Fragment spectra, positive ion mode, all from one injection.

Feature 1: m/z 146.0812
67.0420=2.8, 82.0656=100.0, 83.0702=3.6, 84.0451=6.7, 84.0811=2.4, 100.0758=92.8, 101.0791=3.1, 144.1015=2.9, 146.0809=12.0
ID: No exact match. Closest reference: threonine, CC(O)C(N)C(=O)O ([M+H]+ 120.0655), shifted by +26.0157 (+C2H2). Likely C6H11NO3, observed as [M+H]+. Most simply C2H2 more (two carbons and a double bond), position undetermined. Elutes at 16 s.
Peak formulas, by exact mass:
- 82.0656 C5H8N+ (CH2O2 + H2O lost)
- 84.0451 C4H6NO+ (C2H6O2 lost)
- 100.0758 C5H10NO+ (CH2O2 lost)
- 146.0809 C6H12NO3+ (precursor)

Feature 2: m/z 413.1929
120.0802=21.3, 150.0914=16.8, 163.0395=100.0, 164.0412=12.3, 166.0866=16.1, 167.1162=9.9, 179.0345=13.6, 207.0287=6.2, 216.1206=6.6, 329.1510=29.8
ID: C19H29N2O8+; most likely C19H28N2O8 as [M+H]+. No structure assigned. Likely class: Cinnamic acids and derivatives. Elutes at 34 s.
Peak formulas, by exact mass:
- 120.0802 C8H10N+
- 150.0914 C9H12NO+
- 163.0395 C9H7O3+
- 166.0866 C9H12NO2+
- 179.0345 C9H7O4+
- 207.0287 C10H7O5+
- 329.1510 C18H21N2O4+ (CH8O4 lost)
Chance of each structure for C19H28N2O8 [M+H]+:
- 0.18 O=C(C=Cc1ccc(O)c(O)c1)NCCCCNCC(=O)C(O)C(O)C(O)CO (in silico)
- 0.82 something else

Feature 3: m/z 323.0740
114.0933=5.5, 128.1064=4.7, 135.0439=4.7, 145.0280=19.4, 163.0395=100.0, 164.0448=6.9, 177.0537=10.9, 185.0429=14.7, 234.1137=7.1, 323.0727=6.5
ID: C13H16NaO8+; most likely C13H16O8 as [M+Na]+. No structure assigned. Another ion of the same compound would help confirm this. Elutes at 45 s.
Peak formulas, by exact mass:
- 135.0439 C8H7O2+
- 145.0280 C9H5O2+
- 163.0395 C9H7O3+
- 177.0537 C10H9O3+
- 185.0429 C6H10NaO5+
- 323.0727 C13H16NaO8+ (precursor)

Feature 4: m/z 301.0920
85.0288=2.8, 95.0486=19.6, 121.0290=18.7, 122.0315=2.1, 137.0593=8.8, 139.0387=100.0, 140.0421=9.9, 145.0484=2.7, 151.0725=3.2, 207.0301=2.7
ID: C13H17O8+; most likely C13H16O8 as [M+H]+. No structure assigned. Likely class: Organooxygen compounds. Elutes at 45 s.
Peak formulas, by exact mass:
- 95.0486 C6H7O+
- 121.0290 C7H5O2+
- 137.0593 C8H9O2+
- 139.0387 C7H7O3+
Chance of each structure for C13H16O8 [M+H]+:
- 0.10 Benzoic acid + 1O, O-Hex, O=C(O)c1ccc(OC2OC(CO)C(O)C(O)C2O)cc1
- 0.09 1-(4-Hydroxybenzoyl)glucose, O=C(OC1OC(CO)C(O)C(O)C1O)c1ccc(O)cc1
- 0.81 something else

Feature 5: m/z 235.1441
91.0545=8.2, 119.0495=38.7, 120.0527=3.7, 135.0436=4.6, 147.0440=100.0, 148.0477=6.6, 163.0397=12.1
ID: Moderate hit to Coumaroyl putrescin, NCCCCNC(=O)C=Cc1ccc(O)cc1; C13H18N2O2 as [M+H]+. The formula is firmer than the structure. Elutes at 46 s.
Peak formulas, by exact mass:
- 91.0545 C7H7+
- 119.0495 C8H7O+
- 147.0440 C9H7O2+ (C4H12N2 lost)

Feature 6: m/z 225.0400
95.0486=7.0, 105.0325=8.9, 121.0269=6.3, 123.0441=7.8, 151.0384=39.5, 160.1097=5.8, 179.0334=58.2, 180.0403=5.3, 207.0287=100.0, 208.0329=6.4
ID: Ion formula C10H9O6+; adduct and structure open. Elutes at 48 s.
Peak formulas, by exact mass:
- 95.0486 C6H7O+
- 105.0325 C7H5O+
- 123.0441 C7H7O2+
- 151.0384 C8H7O3+ (C2H2O3 lost)
- 179.0334 C9H7O4+ (CH2O2 lost)
- 207.0287 C10H7O5+ (H2O lost)

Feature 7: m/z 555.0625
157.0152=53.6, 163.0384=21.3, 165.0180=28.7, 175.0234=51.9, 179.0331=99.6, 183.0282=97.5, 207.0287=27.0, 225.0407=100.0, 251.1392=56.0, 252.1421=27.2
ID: Not annotated. Elutes at 49 s.

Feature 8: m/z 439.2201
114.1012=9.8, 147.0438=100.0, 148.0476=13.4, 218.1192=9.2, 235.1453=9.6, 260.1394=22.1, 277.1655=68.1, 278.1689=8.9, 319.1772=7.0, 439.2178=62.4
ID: C20H31N4O7+; most likely C20H30N4O7 as [M+H]+. No structure assigned. Likely class: Cinnamic acids and derivatives. Elutes at 53 s.
Peak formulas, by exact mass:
- 147.0438 C9H7O2+
- 260.1394 C14H18N3O2+
- 277.1655 C14H21N4O2+
- 319.1772 C16H23N4O3+
- 439.2178 C20H31N4O7+ (precursor)
Chance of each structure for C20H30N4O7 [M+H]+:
- 0.15 N=C(NCCCCNC(=O)C=Cc1ccc(O)cc1)NC1OC(CO)C(O)C(O)C1O (in silico)
- 0.85 something else

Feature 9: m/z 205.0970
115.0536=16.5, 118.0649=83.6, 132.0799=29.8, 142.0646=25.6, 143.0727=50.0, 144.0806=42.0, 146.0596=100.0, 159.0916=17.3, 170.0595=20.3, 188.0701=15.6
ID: Neutral formula C11H12N2O2 ([M+H]+); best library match Tryptophan, SMILES NC(Cc1c[nH]c2ccccc12)C(=O)O. Elutes at 55 s.
Peak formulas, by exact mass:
- 115.0536 C9H7+ (C2H6N2O2 lost)
- 118.0649 C8H8N+ from *c1c[nH]c2ccccc12
- 132.0799 C9H10N+ from *Cc1c[nH]c2ccccc12
- 142.0646 C10H8N+ (CH5NO2 lost)
- 143.0727 C10H9N+•
- 144.0806 C10H10N+ (CH3NO2 lost)
- 146.0596 C9H8NO+ (C2H5NO lost)
- 159.0916 C10H11N2+ tryptophan immonium
- 170.0595 C11H8NO+ (H2O + NH3 lost)
- 188.0701 C11H10NO2+ (NH3 lost)

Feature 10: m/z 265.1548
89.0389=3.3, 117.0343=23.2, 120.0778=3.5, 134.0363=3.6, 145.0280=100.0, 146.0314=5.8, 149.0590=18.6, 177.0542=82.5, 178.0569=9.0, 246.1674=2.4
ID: Level 2: Feruloylputrescine | C14H20N2O3 | [M+H]+ | COc1cc(C=CC(=O)NCCCCN)ccc1O Regioisomers cannot be ruled out by MS2. Elutes at 61 s.
Peak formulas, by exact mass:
- 89.0389 C7H5+
- 117.0343 C8H5O+
- 145.0280 C9H5O2+
- 149.0590 C9H9O2+ from *C=Cc1ccc(O)c(OC)c1
- 177.0542 C10H9O3+ feruloyl acylium

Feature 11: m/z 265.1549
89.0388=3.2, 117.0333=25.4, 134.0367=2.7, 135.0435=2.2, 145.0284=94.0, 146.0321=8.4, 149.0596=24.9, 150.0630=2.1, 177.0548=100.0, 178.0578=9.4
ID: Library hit: Feruloylputrescine; C14H20N2O3; [M+H]+; COc1cc(C=CC(=O)NCCCCN)ccc1O. A positional isomer or stereoisomer could give the same spectrum. Elutes at 63 s.
Peak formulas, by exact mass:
- 89.0388 C7H5+
- 117.0333 C8H5O+
- 135.0435 C8H7O2+
- 145.0284 C9H5O2+
- 149.0596 C9H9O2+ from *C=Cc1ccc(O)c(OC)c1
- 177.0548 C10H9O3+ feruloyl acylium

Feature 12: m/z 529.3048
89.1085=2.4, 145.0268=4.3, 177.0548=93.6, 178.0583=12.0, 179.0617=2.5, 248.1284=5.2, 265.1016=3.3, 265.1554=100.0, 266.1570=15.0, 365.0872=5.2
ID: Ion formula C28H41N4O6+; adduct and structure open. Likely class: Cinnamic acids and derivatives. Elutes at 70 s.
Peak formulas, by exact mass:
- 177.0548 C10H9O3+
- 248.1284 C14H18NO3+
- 265.1554 C14H21N2O3+

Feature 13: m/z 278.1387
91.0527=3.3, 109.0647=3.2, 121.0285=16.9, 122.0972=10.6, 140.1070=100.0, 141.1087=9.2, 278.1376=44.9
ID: C15H20NO4+; most likely C15H19NO4 as [M+H]+. No structure assigned. Likely class: Benzene and substituted derivatives. Elutes at 78 s.
Peak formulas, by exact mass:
- 121.0285 C7H5O2+
- 122.0972 C8H12N+
- 140.1070 C8H14NO+
- 278.1376 C15H20NO4+ (precursor)

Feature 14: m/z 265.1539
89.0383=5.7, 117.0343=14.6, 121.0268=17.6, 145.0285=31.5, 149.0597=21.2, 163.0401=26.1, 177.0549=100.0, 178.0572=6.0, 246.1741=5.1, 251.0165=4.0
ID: Best structure, with high confidence: Feruloylputrescine, COc1cc(C=CC(=O)NCCCCN)ccc1O (C14H20N2O3, [M+H]+). Elutes at 79 s.
Peak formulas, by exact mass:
- 89.0383 C7H5+
- 117.0343 C8H5O+
- 145.0285 C9H5O2+
- 149.0597 C9H9O2+ from *C=Cc1ccc(O)c(OC)c1
- 177.0549 C10H9O3+ feruloyl acylium
Chance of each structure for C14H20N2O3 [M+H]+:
- 0.93 Feruloylputrescine, COc1cc(C=CC(=O)NCCCCN)ccc1O
- 0.07 something else

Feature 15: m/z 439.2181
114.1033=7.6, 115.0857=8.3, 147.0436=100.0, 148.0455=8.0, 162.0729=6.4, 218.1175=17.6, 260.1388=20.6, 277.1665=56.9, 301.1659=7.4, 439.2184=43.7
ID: C20H31N4O7+; most likely C20H30N4O7 as [M+H]+. No structure assigned. Elutes at 103 s.
Peak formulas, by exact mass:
- 114.1033 C5H12N3+
- 115.0857 C5H11N2O+
- 147.0436 C9H7O2+
- 218.1175 C13H16NO2+
- 260.1388 C14H18N3O2+
- 277.1665 C14H21N4O2+
- 301.1659 C16H21N4O2+
- 439.2184 C20H31N4O7+ (precursor)
Chance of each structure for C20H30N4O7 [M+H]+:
- 0.15 N=C(NCCCCNC(=O)C=Cc1ccc(O)cc1)NC1OC(CO)C(O)C(O)C1O (in silico)
- 0.85 something else

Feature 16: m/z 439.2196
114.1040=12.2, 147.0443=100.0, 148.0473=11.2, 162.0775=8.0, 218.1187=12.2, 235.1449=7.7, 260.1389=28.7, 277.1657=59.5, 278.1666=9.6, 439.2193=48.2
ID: C20H31N4O7+; most likely C20H30N4O7 as [M+H]+. No structure assigned. Elutes at 104 s.
Peak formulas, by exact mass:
- 147.0443 C9H7O2+
- 235.1449 C13H19N2O2+
- 260.1389 C14H18N3O2+
- 277.1657 C14H21N4O2+
- 439.2193 C20H31N4O7+ (precursor)
Chance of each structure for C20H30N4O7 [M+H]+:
- 0.15 N=C(NCCCCNC(=O)C=Cc1ccc(O)cc1)NC1OC(CO)C(O)C(O)C1O (in silico)
- 0.85 something else

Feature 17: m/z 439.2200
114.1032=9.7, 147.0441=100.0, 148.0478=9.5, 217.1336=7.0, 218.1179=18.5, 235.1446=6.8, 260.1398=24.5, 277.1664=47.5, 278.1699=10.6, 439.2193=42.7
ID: C20H31N4O7+; most likely C20H30N4O7 as [M+H]+. No structure assigned. Elutes at 105 s.
Peak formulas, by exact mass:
- 114.1032 C5H12N3+
- 147.0441 C9H7O2+
- 217.1336 C13H17N2O+
- 218.1179 C13H16NO2+
- 235.1446 C13H19N2O2+
- 260.1398 C14H18N3O2+
- 277.1664 C14H21N4O2+
- 439.2193 C20H31N4O7+ (precursor)
Chance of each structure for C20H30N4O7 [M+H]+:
- 0.15 N=C(NCCCCNC(=O)C=Cc1ccc(O)cc1)NC1OC(CO)C(O)C(O)C1O (in silico)
- 0.85 something else

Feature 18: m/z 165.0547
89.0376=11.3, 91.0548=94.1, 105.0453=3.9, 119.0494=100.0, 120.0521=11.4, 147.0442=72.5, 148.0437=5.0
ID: Ion formula C9H9O3+; adduct and structure open. Elutes at 118 s.
Peak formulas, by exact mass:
- 89.0376 C7H5+ (C2H4O3 lost)
- 91.0548 C7H7+ (C2H2O3 lost)
- 119.0494 C8H7O+ (CH2O2 lost)
- 147.0442 C9H7O2+ (H2O lost)

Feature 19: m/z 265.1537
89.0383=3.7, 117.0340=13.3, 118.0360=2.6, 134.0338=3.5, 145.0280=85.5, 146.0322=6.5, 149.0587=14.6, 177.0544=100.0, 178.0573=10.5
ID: Putatively Feruloylputrescine (C14H20N2O3, [M+H]+): COc1cc(C=CC(=O)NCCCCN)ccc1O. Elutes at 118 s.
Peak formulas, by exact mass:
- 89.0383 C7H5+
- 117.0340 C8H5O+
- 145.0280 C9H5O2+
- 149.0587 C9H9O2+ from *C=Cc1ccc(O)c(OC)c1
- 177.0544 C10H9O3+ feruloyl acylium

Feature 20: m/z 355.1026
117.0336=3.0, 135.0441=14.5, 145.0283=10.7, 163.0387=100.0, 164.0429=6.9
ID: Neutral formula C16H18O9 ([M+H]+); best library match Chlorogenic Acid, SMILES O=C(C=Cc1ccc(O)c(O)c1)OC1CC(O)(C(=O)O)CC(O)C1O. Could also be Cryptochlorogenic acid (O=C(C=Cc1ccc(O)c(O)c1)OC1C(O)CC(O)(C(=O)O)CC1O). Elutes at 127 s.
Peak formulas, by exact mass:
- 117.0336 C8H5O+
- 135.0441 C8H7O2+
- 145.0283 C9H5O2+
- 163.0387 C9H7O3+

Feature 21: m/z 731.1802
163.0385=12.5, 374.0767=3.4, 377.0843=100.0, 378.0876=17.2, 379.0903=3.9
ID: Ion formula C32H36NaO18+; adduct and structure open. Elutes at 130 s.
Peak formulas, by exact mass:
- 163.0385 C9H7O3+
- 377.0843 C16H18NaO9+

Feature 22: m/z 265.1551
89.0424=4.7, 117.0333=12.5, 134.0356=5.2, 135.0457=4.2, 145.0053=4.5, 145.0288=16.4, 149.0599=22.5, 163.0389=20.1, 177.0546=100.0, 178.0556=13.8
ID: [M+H]+ of C14H20N2O3. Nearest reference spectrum Feruloylputrescine, COc1cc(C=CC(=O)NCCCCN)ccc1O; the fit is partial, so an isomer is as likely. Elutes at 155 s.
Peak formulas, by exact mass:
- 117.0333 C8H5O+
- 145.0288 C9H5O2+
- 149.0599 C9H9O2+
- 163.0389 C9H7O3+
- 177.0546 C10H9O3+ (C4H12N2 lost)

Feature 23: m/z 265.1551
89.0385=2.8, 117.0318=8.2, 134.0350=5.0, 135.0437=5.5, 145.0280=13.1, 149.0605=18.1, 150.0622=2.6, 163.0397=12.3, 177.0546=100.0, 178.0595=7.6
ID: Best structure, with high confidence: Feruloylputrescine, COc1cc(C=CC(=O)NCCCCN)ccc1O (C14H20N2O3, [M+H]+). Likely class: Cinnamic acids and derivatives. Elutes at 157 s.
Peak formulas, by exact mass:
- 135.0437 C8H7O2+
- 145.0280 C9H5O2+
- 149.0605 C9H9O2+ from *C=Cc1ccc(O)c(OC)c1
- 163.0397 C9H7O3+ caffeoyl acylium
- 177.0546 C10H9O3+ feruloyl acylium
Chance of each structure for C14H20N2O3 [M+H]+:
- 0.94 Feruloylputrescine, COc1cc(C=CC(=O)NCCCCN)ccc1O
- 0.06 something else

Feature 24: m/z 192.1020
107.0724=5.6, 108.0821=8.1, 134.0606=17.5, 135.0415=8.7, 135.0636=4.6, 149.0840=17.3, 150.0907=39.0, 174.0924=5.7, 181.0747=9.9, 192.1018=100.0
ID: Ion formula C11H14NO2+; adduct and structure open. Elutes at 163 s.
Peak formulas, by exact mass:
- 107.0724 C7H9N+•
- 134.0606 C8H8NO+ (C3H6O lost)
- 149.0840 C9H11NO+•
- 150.0907 C9H12NO+ (C2H2O lost)
- 192.1018 C11H14NO2+ (precursor)

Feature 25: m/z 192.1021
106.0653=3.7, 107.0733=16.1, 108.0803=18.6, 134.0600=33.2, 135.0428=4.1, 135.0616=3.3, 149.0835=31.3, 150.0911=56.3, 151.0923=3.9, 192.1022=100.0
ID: Ion formula C11H14NO2+; adduct and structure open. Elutes at 164 s.
Peak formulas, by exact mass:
- 106.0653 C7H8N+ (C4H6O2 lost)
- 107.0733 C7H9N+•
- 108.0803 C7H10N+ (C4H4O2 lost)
- 134.0600 C8H8NO+ (C3H6O lost)
- 149.0835 C9H11NO+•
- 150.0911 C9H12NO+ (C2H2O lost)
- 192.1022 C11H14NO2+ (precursor)

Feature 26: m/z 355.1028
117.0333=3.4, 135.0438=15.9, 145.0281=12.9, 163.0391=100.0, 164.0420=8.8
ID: [M+H]+, C16H18O9, O=C(C=Cc1ccc(O)c(O)c1)OC1CC(O)(C(=O)O)CC(O)C1O, Chlorogenic Acid [level 2] Could also be Cryptochlorogenic acid (O=C(C=Cc1ccc(O)c(O)c1)OC1C(O)CC(O)(C(=O)O)CC1O). Elutes at 183 s.
Peak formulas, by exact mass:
- 117.0333 C8H5O+
- 135.0438 C8H7O2+
- 145.0281 C9H5O2+
- 163.0391 C9H7O3+

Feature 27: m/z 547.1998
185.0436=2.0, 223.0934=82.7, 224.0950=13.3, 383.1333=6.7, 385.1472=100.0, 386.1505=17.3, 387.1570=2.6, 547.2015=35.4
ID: C22H36NaO14+; most likely C22H36O14 as [M+Na]+. No structure assigned. Elutes at 205 s.
Peak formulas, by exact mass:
- 223.0934 C10H16NaO4+
- 385.1472 C16H26NaO9+
- 547.2015 C22H36NaO14+ (precursor)

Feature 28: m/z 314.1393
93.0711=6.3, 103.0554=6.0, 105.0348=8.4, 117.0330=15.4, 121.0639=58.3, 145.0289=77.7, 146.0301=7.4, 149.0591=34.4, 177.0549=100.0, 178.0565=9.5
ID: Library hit: feruloyltyramine; C18H19NO4; [M+H]+; COc1cc(C=CC(=O)NCCc2ccc(O)cc2)ccc1O. A positional isomer or stereoisomer could give the same spectrum. Elutes at 256 s.
Peak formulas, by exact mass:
- 117.0330 C8H5O+
- 121.0639 C8H9O+ from *CCc1ccc(O)cc1
- 145.0289 C9H5O2+
- 149.0591 C9H9O2+ from *C=Cc1ccc(O)c(OC)c1
- 177.0549 C10H9O3+ feruloyl acylium

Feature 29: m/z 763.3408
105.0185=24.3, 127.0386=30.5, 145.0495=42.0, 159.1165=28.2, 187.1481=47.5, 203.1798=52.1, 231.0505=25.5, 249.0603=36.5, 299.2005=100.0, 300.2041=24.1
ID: Ion formula C35H55O18+; adduct and structure open. Elutes at 272 s.
Peak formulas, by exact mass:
- 105.0185 C3H5O4+
- 127.0386 C6H7O3+
- 145.0495 C6H9O4+
- 159.1165 C12H15+
- 187.1481 C14H19+
- 203.1798 C15H23+
- 231.0505 C9H11O7+
- 249.0603 C9H13O8+
- 299.2005 C20H27O2+

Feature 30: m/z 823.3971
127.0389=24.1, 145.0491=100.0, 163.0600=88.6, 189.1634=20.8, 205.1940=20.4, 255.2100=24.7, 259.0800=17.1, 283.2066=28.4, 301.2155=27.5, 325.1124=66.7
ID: C38H63O19+; most likely C38H62O19 as [M+H]+. No structure assigned. Elutes at 288 s.
Peak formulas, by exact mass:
- 127.0389 C6H7O3+
- 145.0491 C6H9O4+
- 163.0600 C6H11O5+
- 189.1634 C14H21+
- 205.1940 C15H25+
- 255.2100 C19H27+
- 259.0800 C11H15O7+
- 283.2066 C20H27O+
- 301.2155 C20H29O2+
- 325.1124 C12H21O10+
Chance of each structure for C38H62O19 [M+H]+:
- 0.12 CC1(C(=O)OC2OC(CO)C(O)C(O)C2O)CCCC2(C)C3CCC4(OC5OC(CO)C(O)C(O)C5OC5OC(CO)C(O)C(O)C5O)CC3(CCC12)CC4(C)O
- 0.07 CC1(C(=O)O)CCCC2(C)C3CCC4(OC5OC(CO)C(O)C(OC6OC(CO)C(O)C(O)C6O)C5OC5OC(CO)C(O)C(O)C5O)CC3(CCC12)CC4(C)O
- 0.81 something else

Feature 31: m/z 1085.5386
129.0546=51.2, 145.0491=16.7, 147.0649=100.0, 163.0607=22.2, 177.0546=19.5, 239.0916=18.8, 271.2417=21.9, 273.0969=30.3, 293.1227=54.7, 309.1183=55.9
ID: Level 2: Capsianoside ii | C50H84O25 | [M+H]+ | C=CC(C)(CCC=C(C)CCC=C(C)CCC=C(C)COC1OC(C)C(O)C(OC2OC(COC3OC(C)C(O)C(O)C3O)C(O)C(O)C2O)C1O)OC1OC(CO)C(O)C(O)C1OC1OC(CO)C(O)C(O)C1O Stereochemistry is not determined. Elutes at 309 s.
Peak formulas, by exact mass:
- 129.0546 C6H9O3+
- 145.0491 C6H9O4+
- 147.0649 C6H11O4+
- 163.0607 C6H11O5+
- 239.0916 C12H15O5+
- 271.2417 C20H31+
- 273.0969 C12H17O7+
- 293.1227 C12H21O8+
- 309.1183 C12H21O9+

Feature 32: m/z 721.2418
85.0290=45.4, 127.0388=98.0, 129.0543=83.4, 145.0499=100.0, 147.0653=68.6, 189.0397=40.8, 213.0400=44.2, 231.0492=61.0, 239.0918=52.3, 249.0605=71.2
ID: C27H45O22+; most likely C27H44O22 as [M+H]+. No structure assigned. Elutes at 310 s.
Peak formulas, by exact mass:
- 85.0290 C4H5O2+
- 127.0388 C6H7O3+
- 129.0543 C6H9O3+
- 145.0499 C6H9O4+
- 147.0653 C6H11O4+
- 189.0397 C7H9O6+
- 213.0400 C9H9O6+
- 231.0492 C9H11O7+
- 239.0918 C12H15O5+
- 249.0605 C9H13O8+

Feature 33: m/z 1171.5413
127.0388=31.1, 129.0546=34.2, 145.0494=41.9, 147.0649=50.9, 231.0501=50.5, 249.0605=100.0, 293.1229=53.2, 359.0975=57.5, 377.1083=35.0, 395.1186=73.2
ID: Ion formula C53H87O28+; adduct and structure open. Likely class: Prenol lipids. Elutes at 311 s.
Peak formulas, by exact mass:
- 127.0388 C6H7O3+
- 129.0546 C6H9O3+
- 145.0494 C6H9O4+
- 147.0649 C6H11O4+
- 231.0501 C9H11O7+
- 249.0605 C9H13O8+
- 293.1229 C12H21O8+
- 359.0975 C15H19O10+
- 377.1083 C15H21O11+
- 395.1186 C15H23O12+

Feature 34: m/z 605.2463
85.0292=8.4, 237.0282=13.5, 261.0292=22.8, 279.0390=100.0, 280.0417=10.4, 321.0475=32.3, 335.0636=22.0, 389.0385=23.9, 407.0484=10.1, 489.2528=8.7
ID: Unknown. Elutes at 312 s.

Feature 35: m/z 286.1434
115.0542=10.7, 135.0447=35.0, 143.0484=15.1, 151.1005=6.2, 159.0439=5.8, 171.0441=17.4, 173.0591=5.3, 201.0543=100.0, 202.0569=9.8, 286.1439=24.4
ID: Neutral formula C17H19NO3 ([M+H]+); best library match Piperine, SMILES c1c(C=CC=CC(=O)N2CCCCC2)ccc2c1OCO2. Elutes at 361 s.
Peak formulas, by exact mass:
- 115.0542 C9H7+
- 135.0447 C8H7O2+
- 143.0484 C10H7O+
- 159.0439 C10H7O2+
- 171.0441 C11H7O2+
- 173.0591 C11H9O2+ from *C=CC=Cc1ccc2c(c1)OCO2
- 201.0543 C12H9O3+ from *C(=O)C=CC=Cc1ccc2c(c1)OCO2
- 286.1439 C17H20NO3+ (precursor)

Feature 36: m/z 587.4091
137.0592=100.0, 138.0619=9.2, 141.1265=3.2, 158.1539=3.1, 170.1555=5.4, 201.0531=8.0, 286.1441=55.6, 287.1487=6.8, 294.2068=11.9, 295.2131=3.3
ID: Ion formula C34H55N2O6+; adduct and structure open. Elutes at 366 s.
Peak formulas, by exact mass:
- 137.0592 C8H9O2+
- 286.1441 C17H20NO3+
- 294.2068 C17H28NO3+
Chance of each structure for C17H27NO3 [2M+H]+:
- 0.30 Nordihydrocapsaicin, COc1cc(CNC(=O)CCCCCC(C)C)ccc1O
- 0.30 Nonivamide, CCCCCCCCC(=O)NCc1ccc(O)c(OC)c1
- 0.40 something else

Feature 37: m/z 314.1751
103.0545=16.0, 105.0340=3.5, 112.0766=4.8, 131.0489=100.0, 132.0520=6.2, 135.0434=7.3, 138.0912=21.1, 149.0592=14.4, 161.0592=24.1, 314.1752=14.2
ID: Ion formula C19H24NO3+; adduct and structure open. Elutes at 390 s.
Peak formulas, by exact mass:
- 103.0545 C8H7+
- 112.0766 C6H10NO+
- 131.0489 C9H7O+
- 135.0434 C8H7O2+
- 138.0912 C8H12NO+
- 149.0592 C9H9O2+
- 161.0592 C10H9O2+
- 314.1752 C19H24NO3+ (precursor)

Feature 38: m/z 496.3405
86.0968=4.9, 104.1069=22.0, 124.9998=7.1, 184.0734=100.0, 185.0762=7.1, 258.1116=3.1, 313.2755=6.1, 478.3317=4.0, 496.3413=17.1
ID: [M+H]+ of LPC 16:0, C24H50NO7P (rule-based lipid annotation). Elutes at 423 s.
Peak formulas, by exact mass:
- 86.0968 C5H12N+
- 104.1069 C5H14NO+
- 124.9998 C2H6O4P+
- 184.0734 C5H15NO4P+
- 496.3413 C24H51NO7P+ (precursor)

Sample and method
Source given for the study: food metagenome
MS platform: maXis
Study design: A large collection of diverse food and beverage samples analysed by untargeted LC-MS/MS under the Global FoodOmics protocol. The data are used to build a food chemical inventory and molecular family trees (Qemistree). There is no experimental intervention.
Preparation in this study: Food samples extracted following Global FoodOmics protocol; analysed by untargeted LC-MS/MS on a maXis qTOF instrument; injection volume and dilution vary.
Sample: method: dilution 1x; material: jalapeno
Dataset: GFOP - subsets - Qemistree
